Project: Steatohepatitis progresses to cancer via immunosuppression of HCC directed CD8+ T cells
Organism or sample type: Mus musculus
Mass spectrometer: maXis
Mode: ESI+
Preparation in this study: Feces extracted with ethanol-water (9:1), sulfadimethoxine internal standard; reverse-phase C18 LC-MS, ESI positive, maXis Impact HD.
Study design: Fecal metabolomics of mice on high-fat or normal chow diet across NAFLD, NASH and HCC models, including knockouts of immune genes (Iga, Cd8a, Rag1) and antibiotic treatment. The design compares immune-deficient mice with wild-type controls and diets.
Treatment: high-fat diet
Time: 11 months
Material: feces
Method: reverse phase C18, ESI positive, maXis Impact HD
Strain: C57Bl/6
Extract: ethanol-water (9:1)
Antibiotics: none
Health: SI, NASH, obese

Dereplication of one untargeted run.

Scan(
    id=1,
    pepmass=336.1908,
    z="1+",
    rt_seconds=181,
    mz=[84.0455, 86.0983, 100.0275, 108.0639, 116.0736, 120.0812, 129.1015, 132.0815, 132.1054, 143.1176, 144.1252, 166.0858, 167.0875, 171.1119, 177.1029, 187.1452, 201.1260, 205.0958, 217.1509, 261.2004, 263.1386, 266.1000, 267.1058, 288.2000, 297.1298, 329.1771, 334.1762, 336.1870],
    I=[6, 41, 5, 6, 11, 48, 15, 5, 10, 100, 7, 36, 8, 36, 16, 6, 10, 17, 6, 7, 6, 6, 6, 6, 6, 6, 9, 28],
    ann=["", "", "", "", "", "C8H10N+", "C6H13N2O+", "C9H10N+", "", "C7H15N2O+ (C10H11NO3 lost)", "", "C9H12NO2+ (C8H14N2O2 lost)", "", "", "C10H13N2O+ (C7H13NO3 lost)", "C9H19N2O2+ (C8H7NO2 lost)", "C12H15N3+•", "", "", "", "C14H19N2O3+ (C3H7NO lost)", "", "", "", "", "", "", ""]
)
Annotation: Ion C17H26N3O4+, likely [M+H]+ of C17H25N3O4; structure open. Estimated probability 0.93.
Possible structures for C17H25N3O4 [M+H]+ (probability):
  Gly-Leu-Phe, CC(C)CC(NC(=O)CN)C(=O)NC(Cc1ccccc1)C(=O)O (0.19)
  Leu-Gly-Phe, CC(C)CC(N)C(=O)NCC(=O)NC(Cc1ccccc1)C(=O)O (0.05)
  Val-Ala-Phe, CC(NC(=O)C(N)C(C)C)C(=O)NC(Cc1ccccc1)C(=O)O (0.04)
  other (0.72)

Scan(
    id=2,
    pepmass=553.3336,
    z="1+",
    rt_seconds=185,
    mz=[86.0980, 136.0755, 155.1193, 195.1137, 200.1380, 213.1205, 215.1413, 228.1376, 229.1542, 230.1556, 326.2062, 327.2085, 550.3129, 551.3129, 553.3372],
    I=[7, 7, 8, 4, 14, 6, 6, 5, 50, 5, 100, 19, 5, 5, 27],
    ann=["", "C8H10NO+", "", "C10H15N2O2+", "", "C5H17N4O5+", "", "C15H18NO+", "C11H21N2O3+", "", "", "", "", "", "C26H45N6O7+ (precursor)"]
)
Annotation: Ion C26H45N6O7+, likely [M+H]+ of C26H44N6O7; structure open. Likely class: Polypeptides. Estimated probability 0.96.
Possible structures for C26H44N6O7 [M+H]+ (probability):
  CCC(C)C(NC(=O)C(N)CC(N)=O)C(=O)N1CCCC1C(=O)N1CCCC1C(=O)NC(CC(C)C)C(=O)O (0.30)
  CCC(C)C(NC(=O)C1CCCN1C(=O)C1CCCN1C(=O)C(NC(=O)C(N)CC(N)=O)C(C)CC)C(=O)O (in silico) (0.08)
  other (0.62)

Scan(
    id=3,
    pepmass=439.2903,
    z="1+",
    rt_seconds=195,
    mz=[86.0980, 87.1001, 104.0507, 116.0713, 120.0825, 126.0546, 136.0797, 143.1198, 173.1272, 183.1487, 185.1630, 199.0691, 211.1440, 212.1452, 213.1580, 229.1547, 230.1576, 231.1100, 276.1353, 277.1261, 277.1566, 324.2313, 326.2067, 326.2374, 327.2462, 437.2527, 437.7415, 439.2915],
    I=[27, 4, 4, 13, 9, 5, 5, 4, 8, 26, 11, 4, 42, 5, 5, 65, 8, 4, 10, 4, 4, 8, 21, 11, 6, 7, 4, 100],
    ann=["", "", "", "C5H10NO2+", "", "C6H8NO2+", "", "", "", "C10H19N2O+", "", "", "C11H19N2O2+", "", "", "C11H21N2O3+", "", "", "C16H20O4+•", "", "", "C20H28N4+•", "C16H28N3O4+ (C6H11NO lost)", "", "", "", "", "C22H39N4O5+ (precursor)"]
)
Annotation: Ion C22H39N4O5+, likely [M+H]+ of C22H38N4O5; structure open. Likely class: Polypeptides. Estimated probability 0.93.
Possible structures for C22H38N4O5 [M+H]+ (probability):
  CCC(C)C(N)C(=O)N1CCCC1C(=O)NC(CC(C)C)C(=O)N1CCCC1C(=O)O (in silico) (0.07)
  CC(C)CC(N)C(=O)N1CCCC1C(=O)NC(CC(C)C)C(=O)N1CCCC1C(=O)O (in silico) (0.06)
  CCC(C)C(NC(=O)C1CCCN1C(=O)C(N)CC(C)C)C(=O)N1CCCC1C(=O)O (in silico) (0.04)
  other (0.83)

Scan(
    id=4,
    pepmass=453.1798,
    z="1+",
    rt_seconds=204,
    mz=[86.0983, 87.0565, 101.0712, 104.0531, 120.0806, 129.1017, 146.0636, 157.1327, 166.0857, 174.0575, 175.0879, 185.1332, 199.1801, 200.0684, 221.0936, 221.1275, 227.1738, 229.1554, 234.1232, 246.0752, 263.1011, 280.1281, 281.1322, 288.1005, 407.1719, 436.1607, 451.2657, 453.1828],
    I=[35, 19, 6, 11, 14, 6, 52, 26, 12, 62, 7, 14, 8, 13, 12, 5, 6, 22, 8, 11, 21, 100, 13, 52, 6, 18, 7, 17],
    ann=["", "", "C4H9N2O+", "C4H10NS+", "C8H10N+", "C6H13N2O+", "C6H12NOS+", "C8H17N2O+", "C9H12NO2+", "", "", "C14H17+", "C11H23N2O+", "C9H12O5+•", "", "", "", "C11H21N2O3+", "C12H16N3O2+", "", "", "", "", "", "", "", "", "C20H29N4O6S+ (precursor)"]
)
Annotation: Ion C20H29N4O6S+, likely [M+H]+ of C20H28N4O6S; structure open. Likely class: Polypeptides. Estimated probability 0.98.
Possible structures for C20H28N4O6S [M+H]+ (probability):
  CSCCC(NC(C)=O)C(=O)NC(CC(N)=O)C(=O)NC(Cc1ccccc1)C(=O)O (in silico) (0.22)
  other (0.78)

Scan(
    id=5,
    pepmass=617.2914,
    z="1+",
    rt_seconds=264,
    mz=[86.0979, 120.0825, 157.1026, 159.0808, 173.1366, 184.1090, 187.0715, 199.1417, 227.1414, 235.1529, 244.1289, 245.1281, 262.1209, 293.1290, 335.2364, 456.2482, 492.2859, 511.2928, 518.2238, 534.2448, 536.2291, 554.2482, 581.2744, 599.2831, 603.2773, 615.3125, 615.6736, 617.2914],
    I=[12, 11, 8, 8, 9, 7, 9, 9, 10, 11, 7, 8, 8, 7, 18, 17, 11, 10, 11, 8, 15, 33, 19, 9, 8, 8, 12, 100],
    ann=["", "C5H11FNO+", "C9H14FO+", "", "C10H21S+", "", "C5H13F2N2OS+", "", "C9H16FN6+", "C12H24FOS+", "", "", "", "", "", "", "C22H38N9O2S+ (C6HF2N lost)", "C26H36FN8O2+ (C2H3FN2S lost)", "", "", "C27H30F2N8S+•", "C26H33FN9O2S+ (C2H6FN lost)", "C28H35F2N10S+ (2 H2O lost)", "C28H37F2N10OS+ (H2O lost)", "C27H37F2N10O2S+ (CH2 lost)", "", "", "C28H39F2N10O2S+ (precursor)"]
)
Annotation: Formula C28H38F2N10O2S ([M+H]+), rings plus double bonds: 14. No structure assigned.

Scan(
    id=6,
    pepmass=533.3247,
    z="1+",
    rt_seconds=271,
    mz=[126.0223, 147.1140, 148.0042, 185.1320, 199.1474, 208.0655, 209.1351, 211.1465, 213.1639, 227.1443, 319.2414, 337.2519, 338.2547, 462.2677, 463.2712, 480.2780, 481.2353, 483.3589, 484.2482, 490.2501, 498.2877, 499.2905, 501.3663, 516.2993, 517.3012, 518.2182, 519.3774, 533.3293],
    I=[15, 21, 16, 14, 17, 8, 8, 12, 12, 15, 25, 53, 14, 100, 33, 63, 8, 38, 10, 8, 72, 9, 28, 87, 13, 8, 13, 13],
    ann=["C2H8NO3S+", "", "", "C14H17+", "C15H19+", "", "C13H21S+", "", "C16H21+", "", "", "", "", "C26H40NO4S+ (H9NO3 lost)", "", "C26H42NO5S+ (2 H2O + NH3 lost)", "", "", "", "", "C26H44NO6S+ (H2O + NH3 lost)", "", "", "C26H46NO7S+ (NH3 lost)", "", "", "", "C26H49N2O7S+ (precursor)"]
)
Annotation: Tentative: Taurocholic acid (C26H45NO7S, [M+NH4]+), CC(CCC(=O)NCCS(=O)(=O)O)C1CCC2C3C(O)CC4CC(O)CCC4(C)C3CC(O)C12C, or a close isomer.

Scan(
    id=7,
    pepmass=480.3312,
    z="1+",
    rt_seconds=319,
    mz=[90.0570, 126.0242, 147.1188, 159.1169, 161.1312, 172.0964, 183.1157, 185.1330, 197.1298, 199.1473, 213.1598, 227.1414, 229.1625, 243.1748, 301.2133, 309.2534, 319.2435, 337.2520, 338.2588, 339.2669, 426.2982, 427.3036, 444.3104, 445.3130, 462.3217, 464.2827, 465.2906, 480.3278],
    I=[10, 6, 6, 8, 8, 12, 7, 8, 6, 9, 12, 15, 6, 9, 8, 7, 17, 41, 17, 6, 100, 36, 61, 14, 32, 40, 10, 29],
    ann=["", "", "", "C12H15+", "", "C8H14NO3+", "", "C14H17+", "", "C15H19+", "", "", "", "C17H23O+", "", "", "C24H31+ (C3H15NO6 lost)", "C24H33O+ (C3H13NO5 lost)", "", "", "C24H42O6+•", "", "C27H42NO4+ (2 H2O lost)", "", "C27H44NO5+ (H2O lost)", "", "", "C27H46NO6+ (precursor)"]
)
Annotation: Ion formula C27H46NO6+; adduct and structure open. Likely class: Steroids and steroid derivatives. Estimated probability 1.00.
Possible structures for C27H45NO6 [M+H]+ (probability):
  Cholylsarcosine, CC(CCC(=O)N(C)CC(=O)O)C1CCC2C3C(O)CC4CC(O)CCC4(C)C3CC(O)C12C (0.19)
  CC(CCNC(=O)CCC(=O)O)C1CCC2C3C(O)CC4CC(O)CCC4(C)C3CC(O)C12C (0.10)
  Ala-CA, CC(NC(=O)CCC(C)C1CCC2C3C(O)CC4CC(O)CCC4(C)C3CC(O)C12C)C(=O)O (0.05)
  CC(CCC(=O)NCCC(=O)O)C1CCC2C3C(O)CC4CC(O)CCC4(C)C3CC(O)C12C (0.05)
  other (0.61)

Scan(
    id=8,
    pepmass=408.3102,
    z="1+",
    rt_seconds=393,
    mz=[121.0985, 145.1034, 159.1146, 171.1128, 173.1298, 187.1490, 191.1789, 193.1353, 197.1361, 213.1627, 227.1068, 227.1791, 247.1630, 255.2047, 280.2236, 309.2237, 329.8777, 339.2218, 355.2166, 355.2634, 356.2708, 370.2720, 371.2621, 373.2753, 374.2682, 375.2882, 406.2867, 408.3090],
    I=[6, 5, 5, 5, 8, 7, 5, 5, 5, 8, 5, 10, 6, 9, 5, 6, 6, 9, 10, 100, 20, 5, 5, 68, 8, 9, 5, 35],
    ann=["", "", "", "", "", "C14H19+", "C14H23+", "", "", "", "", "", "", "", "", "", "", "", "", "C24H35O2+ (2 H2O + NH3 lost)", "C24H36O2+•", "", "", "C24H37O3+ (H2O + NH3 lost)", "C23H36NO3+ (CH6O lost)", "", "", "C24H42NO4+ (precursor)"]
)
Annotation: Ion formula C24H42NO4+; adduct and structure open. Estimated probability 0.99.

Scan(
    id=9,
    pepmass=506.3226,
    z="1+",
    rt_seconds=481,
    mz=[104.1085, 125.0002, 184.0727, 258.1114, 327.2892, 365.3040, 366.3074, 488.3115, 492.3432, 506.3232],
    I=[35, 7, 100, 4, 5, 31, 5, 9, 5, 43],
    ann=["", "C2H6O4P+", "C5H15NO4P+", "C8H21NO6P+", "C20H39O3+ (C5H10NO4P lost)", "C23H41O3+ (C2H8NO4P lost)", "", "", "", "C25H49NO7P+ (precursor)"]
)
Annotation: Ion formula C25H49NO7P+; adduct and structure open. Likely class: Glycerophospholipids. Estimated probability 0.99.

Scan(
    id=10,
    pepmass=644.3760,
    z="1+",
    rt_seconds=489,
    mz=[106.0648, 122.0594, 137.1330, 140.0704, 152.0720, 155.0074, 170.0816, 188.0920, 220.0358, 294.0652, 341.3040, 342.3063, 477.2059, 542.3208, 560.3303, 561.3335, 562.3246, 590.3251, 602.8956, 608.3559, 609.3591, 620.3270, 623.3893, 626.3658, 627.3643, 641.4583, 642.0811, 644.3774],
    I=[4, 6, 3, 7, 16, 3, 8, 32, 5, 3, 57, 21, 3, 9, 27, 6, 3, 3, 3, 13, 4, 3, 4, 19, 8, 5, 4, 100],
    ann=["C7H8N+", "C7H8NO+", "C10H17+", "C7H10NO2+", "", "", "C8H12NO3+", "C8H14NO4+", "", "", "C21H41O3+", "", "", "", "", "", "", "", "", "C29H55NO10P+ (2 H2O lost)", "", "", "", "C29H57NO11P+ (H2O lost)", "", "", "", "C29H59NO12P+ (precursor)"]
)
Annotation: Ion C29H59NO12P+, likely [M+H]+ of C29H58NO12P; structure open. Likely class: Glycerophospholipids. Estimated probability 0.90.
Possible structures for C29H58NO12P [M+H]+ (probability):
  CCCCCCCCCCCCCCCCCC(=O)OCC(O)COP(=O)(O)OCCNCC1(O)OCC(O)C(O)C1O (0.32)
  CCCCCCCCCCCCCCCCCC(=O)OC(CO)COP(=O)(O)OCCNCC1(O)OCC(O)C(O)C1O (0.17)
  other (0.51)

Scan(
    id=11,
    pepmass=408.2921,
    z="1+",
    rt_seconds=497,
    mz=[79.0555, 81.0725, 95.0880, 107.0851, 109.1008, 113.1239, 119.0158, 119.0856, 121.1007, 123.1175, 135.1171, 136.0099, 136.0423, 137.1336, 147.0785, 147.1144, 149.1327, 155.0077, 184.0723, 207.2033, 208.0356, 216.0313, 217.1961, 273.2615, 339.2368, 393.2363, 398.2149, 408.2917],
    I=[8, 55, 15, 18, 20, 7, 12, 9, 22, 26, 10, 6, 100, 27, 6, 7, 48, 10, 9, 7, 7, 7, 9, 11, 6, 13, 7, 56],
    ann=["", "", "", "C8H11+", "C8H13+", "", "C4H7O2S+", "C9H11+", "C9H13+", "C9H15+", "C10H15+", "", "C4H10NO2S+", "", "", "", "C11H17+", "", "", "", "", "", "C16H25+ (C8H17NO2S lost)", "C17H37S+ (C7H5NO2 lost)", "C20H35O2S+ (C4H7N lost)", "", "", "C24H42NO2S+ (precursor)"]
)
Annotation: Ion C24H42NO2S+, likely [M+H]+ of C24H41NO2S; structure open. Likely class: Prenol lipids. Estimated probability 0.90.
Possible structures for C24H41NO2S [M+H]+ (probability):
  COC(=O)C(N)CSCC=C(C)CCC=C(C)CCC=C(C)CCC=C(C)C (0.32)
  COC(=O)C(CS)NCC=C(C)CCC=C(C)CCC=C(C)CCC=C(C)C (0.05)
  COC(=O)C(N)CSC(C=C(C)CCC=C(C)C)CC=C(C)CCC=C(C)C (0.03)
  other (0.60)

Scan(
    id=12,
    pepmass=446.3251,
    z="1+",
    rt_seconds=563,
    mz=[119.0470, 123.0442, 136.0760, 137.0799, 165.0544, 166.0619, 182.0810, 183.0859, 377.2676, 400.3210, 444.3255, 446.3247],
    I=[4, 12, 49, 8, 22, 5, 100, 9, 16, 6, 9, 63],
    ann=["", "C7H7O2+", "C8H10NO+", "", "C9H9O3+", "", "C9H12NO3+", "", "C23H37O4+ (C4H7N lost)", "C26H42NO2+ (CH2O2 lost)", "", "C27H44NO4+ (precursor)"]
)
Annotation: Ion formula C27H44NO4+; adduct and structure open. Likely class: Carboxylic acids and derivatives. Estimated probability 0.99.

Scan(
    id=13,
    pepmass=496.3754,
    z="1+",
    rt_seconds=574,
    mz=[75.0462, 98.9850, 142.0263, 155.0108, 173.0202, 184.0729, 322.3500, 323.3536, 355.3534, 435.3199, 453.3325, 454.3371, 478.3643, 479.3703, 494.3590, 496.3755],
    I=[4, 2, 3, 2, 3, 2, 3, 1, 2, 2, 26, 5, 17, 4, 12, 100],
    ann=["", "H4O4P+", "C2H9NO4P+", "C3H8O5P+", "C3H10O6P+", "C5H15NO4P+", "", "", "", "", "C23H50O6P+ (C2H5N lost)", "", "C25H53NO5P+ (H2O lost)", "", "", "C25H55NO6P+ (precursor)"]
)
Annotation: Ion formula C25H55NO6P+; adduct and structure open. Likely class: Glycerophospholipids. Estimated probability 1.00.

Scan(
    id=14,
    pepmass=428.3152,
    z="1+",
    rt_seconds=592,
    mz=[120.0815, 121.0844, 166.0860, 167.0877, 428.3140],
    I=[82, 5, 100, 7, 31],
    ann=["C8H10N+", "", "C9H12NO2+", "", "C27H42NO3+ (precursor)"]
)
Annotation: [M+H]+ of FA 18:2 amide of phenylalanine, C27H41NO3; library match, given at the level the spectrum supports. Class: N-acyl amide.

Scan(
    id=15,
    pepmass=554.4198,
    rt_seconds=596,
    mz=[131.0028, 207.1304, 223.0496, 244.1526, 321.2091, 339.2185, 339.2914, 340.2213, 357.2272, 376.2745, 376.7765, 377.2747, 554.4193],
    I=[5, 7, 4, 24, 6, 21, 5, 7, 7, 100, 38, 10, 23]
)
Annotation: No annotation.

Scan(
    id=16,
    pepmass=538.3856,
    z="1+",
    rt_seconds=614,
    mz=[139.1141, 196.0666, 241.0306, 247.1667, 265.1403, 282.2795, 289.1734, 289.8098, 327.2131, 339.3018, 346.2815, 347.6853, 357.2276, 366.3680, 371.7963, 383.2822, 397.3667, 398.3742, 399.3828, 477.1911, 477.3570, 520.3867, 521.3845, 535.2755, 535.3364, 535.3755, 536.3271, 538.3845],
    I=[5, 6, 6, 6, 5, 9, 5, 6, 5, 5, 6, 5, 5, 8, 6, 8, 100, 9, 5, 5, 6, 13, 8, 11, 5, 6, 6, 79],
    ann=["", "", "", "", "", "C18H36NO+", "", "", "", "", "", "", "", "", "", "", "C25H49O3+ (C2H8NO4P lost)", "", "C25H51O3+ (C2H6NO4P lost)", "", "", "", "", "", "", "", "", "C27H57NO7P+ (precursor)"]
)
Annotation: lysophosphatidylethanolamine; LPE 22:0; C27H56NO7P; [M+H]+. The spectrum gives chain length, not branching or attachment site.

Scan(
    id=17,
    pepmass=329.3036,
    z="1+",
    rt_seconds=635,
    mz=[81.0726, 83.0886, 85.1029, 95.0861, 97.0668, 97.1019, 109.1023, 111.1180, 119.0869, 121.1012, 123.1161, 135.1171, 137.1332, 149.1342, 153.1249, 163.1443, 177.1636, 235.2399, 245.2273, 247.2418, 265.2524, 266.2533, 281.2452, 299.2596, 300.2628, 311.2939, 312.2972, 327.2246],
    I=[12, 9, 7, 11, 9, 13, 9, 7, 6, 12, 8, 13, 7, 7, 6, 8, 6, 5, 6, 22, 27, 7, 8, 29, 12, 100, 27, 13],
    ann=["", "", "", "C7H11+", "", "C7H13+", "", "", "", "C9H13+", "C9H15+", "C10H15+ (C10H26O3 lost)", "C10H17+ (C10H24O3 lost)", "", "", "", "C13H21+ (C7H20O3 lost)", "", "C18H29+ (C2H12O3 lost)", "C18H31+ (C2H10O3 lost)", "C18H33O+ (C2H8O2 lost)", "", "", "C18H35O3+ (C2H6 lost)", "", "C20H39O2+ (H2O lost)", "", ""]
)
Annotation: Ion C20H41O3+, likely [M+H]+ of C20H40O3; structure open. Likely class: Fatty Acyls. Estimated probability 0.97.

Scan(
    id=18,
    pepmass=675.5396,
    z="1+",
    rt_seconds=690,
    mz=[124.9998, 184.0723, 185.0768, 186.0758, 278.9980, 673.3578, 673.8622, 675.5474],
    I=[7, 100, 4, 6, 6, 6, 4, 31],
    ann=["C2H6O4P+", "", "", "", "", "", "", "C37H76N2O6P+ (precursor)"]
)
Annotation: sphingomyelin; SM 32:1;O2; C37H75N2O6P; [M+H]+.

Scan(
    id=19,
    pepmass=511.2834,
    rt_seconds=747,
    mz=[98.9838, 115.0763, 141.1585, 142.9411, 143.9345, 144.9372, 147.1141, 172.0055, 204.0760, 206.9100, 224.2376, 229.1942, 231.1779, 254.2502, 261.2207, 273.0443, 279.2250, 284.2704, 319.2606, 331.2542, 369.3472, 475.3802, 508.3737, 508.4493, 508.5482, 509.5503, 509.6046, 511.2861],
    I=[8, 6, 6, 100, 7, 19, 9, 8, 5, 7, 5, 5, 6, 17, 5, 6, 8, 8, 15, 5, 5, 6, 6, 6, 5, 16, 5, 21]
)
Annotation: Not annotated.

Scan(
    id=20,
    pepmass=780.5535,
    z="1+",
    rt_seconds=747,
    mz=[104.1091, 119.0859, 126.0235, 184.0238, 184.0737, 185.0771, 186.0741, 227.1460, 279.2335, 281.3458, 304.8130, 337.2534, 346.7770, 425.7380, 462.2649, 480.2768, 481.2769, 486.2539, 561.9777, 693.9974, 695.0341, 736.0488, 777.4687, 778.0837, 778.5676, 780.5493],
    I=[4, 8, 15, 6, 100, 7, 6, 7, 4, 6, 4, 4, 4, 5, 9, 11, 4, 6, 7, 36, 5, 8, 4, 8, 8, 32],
    ann=["", "C9H11+", "", "C7H6NO5+", "C5H15NO4P+", "", "", "", "", "", "", "C24H33O+", "", "", "", "", "", "", "", "", "", "", "", "", "", "C44H79NO8P+ (precursor)"]
)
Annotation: phosphatidylcholine; PC 36:5; C44H78NO8P; [M+H]+.

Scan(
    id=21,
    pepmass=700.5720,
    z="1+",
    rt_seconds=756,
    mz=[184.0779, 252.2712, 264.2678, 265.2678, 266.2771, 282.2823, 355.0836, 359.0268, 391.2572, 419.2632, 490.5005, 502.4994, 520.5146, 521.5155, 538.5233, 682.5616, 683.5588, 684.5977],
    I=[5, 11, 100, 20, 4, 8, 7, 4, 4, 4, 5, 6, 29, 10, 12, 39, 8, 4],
    ann=["", "", "C18H34N+", "", "", "", "", "", "", "C21H39O8+", "C33H64NO+", "C34H64NO+ (C6H14O7 lost)", "", "", "", "C40H76NO7+ (H2O lost)", "", ""]
)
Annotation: Head-group and chain ions give hexosylceramide: HexCer 18:1;O2/16:0, C40H77NO8, [M+H]+.

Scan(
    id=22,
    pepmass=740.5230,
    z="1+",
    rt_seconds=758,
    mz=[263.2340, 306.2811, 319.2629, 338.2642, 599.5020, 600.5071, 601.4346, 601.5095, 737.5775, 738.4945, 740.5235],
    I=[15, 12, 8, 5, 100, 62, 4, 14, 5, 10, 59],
    ann=["", "", "C21H35O2+", "", "C39H67O4+ (C2H8NO4P lost)", "", "", "", "", "", "C41H75NO8P+ (precursor)"]
)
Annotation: Level 3: PE 36:4 | C41H74NO8P | [M+H]+.
